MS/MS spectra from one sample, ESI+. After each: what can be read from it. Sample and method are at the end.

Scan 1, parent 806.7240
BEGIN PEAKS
109.0983; 7
184.0711; 25
263.2362; 10 [C18H31O+]
507.4383; 8 [C32H59O4+]
509.4561; 100 [C32H61O4+]
510.4605; 17
519.4371; 9
521.4581; 8
533.4543; 35 [C34H61O4+]
547.4686; 91 [C35H63O4+]
548.4765; 7
561.4854; 79 [C36H65O4+]
575.4991; 17
806.7218; 34 [precursor]
END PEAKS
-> Level 3: TG 47:2 | C50H92O6 | [M+NH4]+. Sum composition; the individual chains are not resolved.

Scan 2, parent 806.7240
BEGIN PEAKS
184.0726; 38
507.4415; 100 [C32H59O4+]
509.4572; 12 [C32H61O4+]
521.4550; 43 [C33H61O4+]
522.4585; 12
533.4540; 40 [C34H61O4+]
535.4744; 33
536.4757; 12
547.4683; 34
549.4882; 15 [C35H65O4+]
561.4895; 24
563.5035; 41 [C36H67O4+]
589.5206; 21
806.7220; 21 [precursor]
END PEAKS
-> Level 3: TG 47:2 | C50H92O6 | [M+NH4]+.

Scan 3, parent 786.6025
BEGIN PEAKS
46.0665; 3
184.0723; 100 [C5H15NO4P+]
249.1571; 3
328.2629; 2
582.9401; 4
650.8495; 7
766.9818; 3
786.5976; 54 [precursor]
END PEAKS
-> PC 36:2, C44H84NO8P, [M+H]+; phosphatidylcholine by its class-specific fragments.

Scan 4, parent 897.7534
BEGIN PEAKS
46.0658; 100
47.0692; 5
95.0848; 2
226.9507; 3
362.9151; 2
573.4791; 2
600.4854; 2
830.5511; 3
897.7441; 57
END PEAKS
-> Unknown.

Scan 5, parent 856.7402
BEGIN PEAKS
67.0552; 14
177.1641; 15 [C13H21+]
205.1926; 16
243.2078; 19
263.2316; 32
337.2709; 37
559.4709; 100 [C36H63O4+]
560.4695; 15
561.4861; 51 [C36H65O4+]
575.4955; 13
597.4857; 44 [C39H65O4+]
599.5012; 74 [C39H67O4+]
839.7052; 24
856.7385; 86 [precursor]
END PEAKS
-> Level 3: TG 51:5 | C54H94O6 | [M+NH4]+. Only the total of carbons and double bonds is known.

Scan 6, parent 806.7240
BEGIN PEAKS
71.0857; 8 [C5H11+]
184.0724; 20
263.2343; 9
509.4556; 100 [C32H61O4+]
510.4571; 21
533.4543; 27 [C34H61O4+]
535.4633; 9
547.4701; 67 [C35H63O4+]
548.4770; 13 [C35H64O4+•]
561.4857; 62 [C36H65O4+]
562.4884; 9
575.5038; 15 [C37H67O4+]
589.5209; 11
806.7188; 20 [precursor]
END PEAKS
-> Lipid: TG 47:2 (C50H92O6, [M+NH4]+). Sum composition; the individual chains are not resolved.

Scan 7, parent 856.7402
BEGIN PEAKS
203.1782; 16 [C15H23+]
261.2176; 23
299.2539; 20
337.2713; 13
557.4482; 18
559.4701; 82 [C36H63O4+]
561.4863; 75 [C36H65O4+]
562.4879; 13
571.4614; 16
585.4825; 22
597.4868; 100 [C39H65O4+]
599.5042; 16 [C39H67O4+]
839.7131; 60 [C54H95O6+ (loss of NH3)]
856.7380; 31 [precursor]
END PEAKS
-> triacylglycerol; TG 51:5; C54H94O6; [M+NH4]+.

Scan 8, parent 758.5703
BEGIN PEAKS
97.0752; 5
184.0721; 100 [C5H15NO4P+]
245.1623; 3
281.0485; 7
563.0718; 3
692.3502; 2
758.5656; 51 [precursor]
END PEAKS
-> Lipid: PC 34:2 (C42H80NO8P, [M+H]+).

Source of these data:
Species: Homo sapiens
Mass spectrometer: 6545 Q-TOF LC/MS
Study: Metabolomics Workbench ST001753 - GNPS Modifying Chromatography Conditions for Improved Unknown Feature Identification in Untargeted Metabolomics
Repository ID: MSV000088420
